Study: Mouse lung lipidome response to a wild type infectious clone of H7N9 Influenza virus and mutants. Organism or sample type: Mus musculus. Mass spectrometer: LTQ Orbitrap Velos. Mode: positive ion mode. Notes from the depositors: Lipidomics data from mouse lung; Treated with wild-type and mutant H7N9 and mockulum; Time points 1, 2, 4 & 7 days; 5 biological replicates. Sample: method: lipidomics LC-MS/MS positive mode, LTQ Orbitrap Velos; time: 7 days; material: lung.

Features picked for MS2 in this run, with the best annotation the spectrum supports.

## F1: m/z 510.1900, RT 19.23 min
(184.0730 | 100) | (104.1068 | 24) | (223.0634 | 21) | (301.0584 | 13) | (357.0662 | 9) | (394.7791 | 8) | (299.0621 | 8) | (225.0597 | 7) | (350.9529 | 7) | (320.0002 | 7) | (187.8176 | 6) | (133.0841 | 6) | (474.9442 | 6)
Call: Ion C24H25FN7O5+; neutral C24H24FN7O5, RDBE 16; structure open.
Peak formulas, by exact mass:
m/z 104.1068 C5H14NO+
m/z 184.0730 C4H11FN3O4+
m/z 223.0634 C9H8FN4O2+
m/z 301.0584 C13H9N4O5+
m/z 357.0662 C21H10FN2O3+ loss of C3H15N5O2

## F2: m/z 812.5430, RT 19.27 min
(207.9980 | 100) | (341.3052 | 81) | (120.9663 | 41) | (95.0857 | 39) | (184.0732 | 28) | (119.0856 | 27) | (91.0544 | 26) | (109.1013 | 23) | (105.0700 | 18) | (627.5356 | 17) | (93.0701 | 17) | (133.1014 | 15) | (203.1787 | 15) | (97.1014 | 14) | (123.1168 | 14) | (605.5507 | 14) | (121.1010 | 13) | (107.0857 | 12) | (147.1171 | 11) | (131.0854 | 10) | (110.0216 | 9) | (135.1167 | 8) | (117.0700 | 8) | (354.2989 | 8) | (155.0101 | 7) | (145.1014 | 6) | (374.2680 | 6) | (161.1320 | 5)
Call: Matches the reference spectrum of PS 38:4: C44H78NO10P, ion [M+H]+.
Peak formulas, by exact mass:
m/z 91.0544 C7H7+
m/z 93.0701 C7H9+
m/z 95.0857 C7H11+
m/z 97.1014 C7H13+
m/z 105.0700 C8H9+
m/z 107.0857 C8H11+
m/z 109.1013 C8H13+
m/z 117.0700 C9H9+
m/z 119.0856 C9H11+
m/z 121.1010 C9H13+
m/z 123.1168 C9H15+
m/z 131.0854 C10H11+
m/z 133.1014 C10H13+
m/z 135.1167 C10H15+
m/z 145.1014 C11H13+
m/z 147.1171 C11H15+
m/z 155.0101 C3H8O5P+
m/z 161.1320 C12H17+
m/z 184.0732 C5H15NO4P+
m/z 203.1787 C15H23+
m/z 341.3052 C21H41O3+
m/z 354.2989 C21H40NO3+
m/z 374.2680 C23H36NO3+
m/z 627.5356 C41H71O4+ loss of C3H8NO6P

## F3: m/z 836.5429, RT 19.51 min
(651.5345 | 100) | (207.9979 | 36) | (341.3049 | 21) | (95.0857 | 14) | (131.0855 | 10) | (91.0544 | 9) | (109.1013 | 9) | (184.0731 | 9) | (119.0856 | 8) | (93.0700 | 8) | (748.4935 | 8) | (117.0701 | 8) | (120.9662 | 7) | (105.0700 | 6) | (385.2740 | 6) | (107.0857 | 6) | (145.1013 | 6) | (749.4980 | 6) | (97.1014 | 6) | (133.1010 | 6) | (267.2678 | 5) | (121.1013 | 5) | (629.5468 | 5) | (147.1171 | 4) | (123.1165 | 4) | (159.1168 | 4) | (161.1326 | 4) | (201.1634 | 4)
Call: [M+H]+ of PS 40:6, C46H78NO10P (rule-based lipid annotation).
Peak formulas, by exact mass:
m/z 91.0544 C7H7+
m/z 93.0700 C7H9+
m/z 95.0857 C7H11+
m/z 97.1014 C7H13+
m/z 105.0700 C8H9+
m/z 107.0857 C8H11+
m/z 109.1013 C8H13+
m/z 117.0701 C9H9+
m/z 119.0856 C9H11+
m/z 121.1013 C9H13+
m/z 123.1165 C9H15+
m/z 131.0855 C10H11+
m/z 133.1010 C10H13+
m/z 145.1013 C11H13+
m/z 147.1171 C11H15+
m/z 159.1168 C12H15+
m/z 161.1326 C12H17+
m/z 267.2678 C18H35O+
m/z 341.3049 C21H41O3+
m/z 385.2740 C25H37O3+
m/z 748.4935 C42H71NO8P+ loss of C4H8O2

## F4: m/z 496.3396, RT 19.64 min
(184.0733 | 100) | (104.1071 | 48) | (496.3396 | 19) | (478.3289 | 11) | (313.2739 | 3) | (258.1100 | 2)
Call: Fragments are those of a lysophosphatidylcholine. Mass fits LPC 16:0, C24H50NO7P, as [M+H]+. Branching and the place of the chain on the backbone are not determined.
Peak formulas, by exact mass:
m/z 104.1071 C5H14NO+
m/z 184.0733 C5H15NO4P+
m/z 478.3289 C24H49NO6P+ loss of H2O
m/z 496.3396 C24H51NO7P+ (precursor)

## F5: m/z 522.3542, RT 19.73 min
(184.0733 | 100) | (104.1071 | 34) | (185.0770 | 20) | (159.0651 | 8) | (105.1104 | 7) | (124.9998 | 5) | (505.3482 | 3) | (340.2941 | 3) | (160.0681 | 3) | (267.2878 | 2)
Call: Lipid: LPC 18:1 (C26H52NO7P, [M+H]+).
Peak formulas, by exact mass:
m/z 104.1071 C5H14NO+
m/z 124.9998 C2H6O4P+
m/z 159.0651 C7H11O4+
m/z 184.0733 C5H15NO4P+

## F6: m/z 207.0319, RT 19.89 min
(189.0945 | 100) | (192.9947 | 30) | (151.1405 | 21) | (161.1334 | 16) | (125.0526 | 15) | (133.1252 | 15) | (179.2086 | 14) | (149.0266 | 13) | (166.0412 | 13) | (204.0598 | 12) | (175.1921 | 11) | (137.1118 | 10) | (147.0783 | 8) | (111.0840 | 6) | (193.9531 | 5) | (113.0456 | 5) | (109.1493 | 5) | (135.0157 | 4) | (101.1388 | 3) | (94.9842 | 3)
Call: Unknown.

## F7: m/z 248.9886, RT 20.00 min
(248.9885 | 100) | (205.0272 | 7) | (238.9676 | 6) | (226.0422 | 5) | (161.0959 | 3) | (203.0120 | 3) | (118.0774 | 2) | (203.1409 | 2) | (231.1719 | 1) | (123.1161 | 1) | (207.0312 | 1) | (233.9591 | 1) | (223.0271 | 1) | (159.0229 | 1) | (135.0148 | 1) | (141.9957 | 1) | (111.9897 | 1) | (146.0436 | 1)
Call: No confident match or formula.

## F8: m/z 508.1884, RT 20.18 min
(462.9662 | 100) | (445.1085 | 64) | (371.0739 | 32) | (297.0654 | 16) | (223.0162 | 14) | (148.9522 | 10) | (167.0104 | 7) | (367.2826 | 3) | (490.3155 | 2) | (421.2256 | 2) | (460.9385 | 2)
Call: Unassigned.

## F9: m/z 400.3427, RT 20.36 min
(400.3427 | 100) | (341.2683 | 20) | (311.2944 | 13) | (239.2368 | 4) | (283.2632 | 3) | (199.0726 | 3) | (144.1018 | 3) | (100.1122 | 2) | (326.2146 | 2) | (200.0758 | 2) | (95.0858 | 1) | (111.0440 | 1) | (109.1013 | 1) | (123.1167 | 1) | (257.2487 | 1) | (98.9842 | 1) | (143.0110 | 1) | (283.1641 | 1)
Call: Composition C23H46NO4+; not identified further.
Peak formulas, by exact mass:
m/z 95.0858 C7H11+
m/z 100.1122 C6H14N+
m/z 109.1013 C8H13+
m/z 111.0440 C6H7O2+
m/z 123.1167 C9H15+
m/z 144.1018 C7H14NO2+
m/z 239.2368 C16H31O+ loss of C7H15NO3
m/z 257.2487 C16H33O2+ loss of C7H13NO2
m/z 283.2632 C18H35O2+ loss of C5H11NO2
m/z 311.2944 C20H39O2+ loss of C3H7NO2
m/z 341.2683 C20H37O4+ loss of C3H9N
m/z 400.3427 C23H46NO4+ (precursor)

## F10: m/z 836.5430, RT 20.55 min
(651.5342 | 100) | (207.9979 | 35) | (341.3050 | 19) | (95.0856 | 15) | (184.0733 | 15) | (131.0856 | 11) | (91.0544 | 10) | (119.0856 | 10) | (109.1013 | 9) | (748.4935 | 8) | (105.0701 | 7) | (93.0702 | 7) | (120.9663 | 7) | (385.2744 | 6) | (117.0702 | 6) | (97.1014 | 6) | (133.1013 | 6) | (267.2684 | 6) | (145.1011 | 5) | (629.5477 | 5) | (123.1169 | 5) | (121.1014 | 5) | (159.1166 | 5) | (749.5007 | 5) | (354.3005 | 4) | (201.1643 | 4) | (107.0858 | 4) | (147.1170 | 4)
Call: Lipid: PS 40:6 (C46H78NO10P, [M+H]+).
Peak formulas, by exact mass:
m/z 91.0544 C7H7+
m/z 93.0702 C7H9+
m/z 95.0856 C7H11+
m/z 97.1014 C7H13+
m/z 105.0701 C8H9+
m/z 107.0858 C8H11+
m/z 109.1013 C8H13+
m/z 117.0702 C9H9+
m/z 119.0856 C9H11+
m/z 121.1014 C9H13+
m/z 123.1169 C9H15+
m/z 131.0856 C10H11+
m/z 133.1013 C10H13+
m/z 145.1011 C11H13+
m/z 159.1166 C12H15+
m/z 201.1643 C15H21+
m/z 267.2684 C18H35O+
m/z 341.3050 C21H41O3+
m/z 354.3005 C21H40NO3+
m/z 385.2744 C25H37O3+
m/z 629.5477 C41H73O4+
m/z 748.4935 C42H71NO8P+ loss of C4H8O2

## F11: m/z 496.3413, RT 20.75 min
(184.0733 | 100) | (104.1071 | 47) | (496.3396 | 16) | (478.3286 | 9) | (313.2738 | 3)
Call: Lipid: LPC 16:0 (C24H50NO7P, [M+H]+).
Peak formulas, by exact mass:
m/z 104.1071 C5H14NO+
m/z 184.0733 C5H15NO4P+
m/z 478.3286 C24H49NO6P+ loss of H2O
m/z 496.3396 C24H51NO7P+ (precursor)

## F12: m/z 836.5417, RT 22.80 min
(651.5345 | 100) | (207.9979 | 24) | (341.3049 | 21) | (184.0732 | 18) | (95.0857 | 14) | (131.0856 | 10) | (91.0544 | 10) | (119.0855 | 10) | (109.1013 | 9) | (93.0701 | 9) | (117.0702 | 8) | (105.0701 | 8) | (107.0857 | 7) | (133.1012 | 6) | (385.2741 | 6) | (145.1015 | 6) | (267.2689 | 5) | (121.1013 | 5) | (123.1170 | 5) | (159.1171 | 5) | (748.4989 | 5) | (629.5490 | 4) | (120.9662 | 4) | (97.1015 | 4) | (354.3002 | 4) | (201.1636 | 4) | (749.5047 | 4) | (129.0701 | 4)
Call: [M+H]+ of PS 40:6, C46H78NO10P (rule-based lipid annotation).
Peak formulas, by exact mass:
m/z 91.0544 C7H7+
m/z 93.0701 C7H9+
m/z 95.0857 C7H11+
m/z 97.1015 C7H13+
m/z 105.0701 C8H9+
m/z 107.0857 C8H11+
m/z 109.1013 C8H13+
m/z 117.0702 C9H9+
m/z 119.0855 C9H11+
m/z 121.1013 C9H13+
m/z 123.1170 C9H15+
m/z 131.0856 C10H11+
m/z 133.1012 C10H13+
m/z 145.1015 C11H13+
m/z 159.1171 C12H15+
m/z 267.2689 C18H35O+
m/z 341.3049 C21H41O3+
m/z 385.2741 C25H37O3+
m/z 629.5490 C41H73O4+
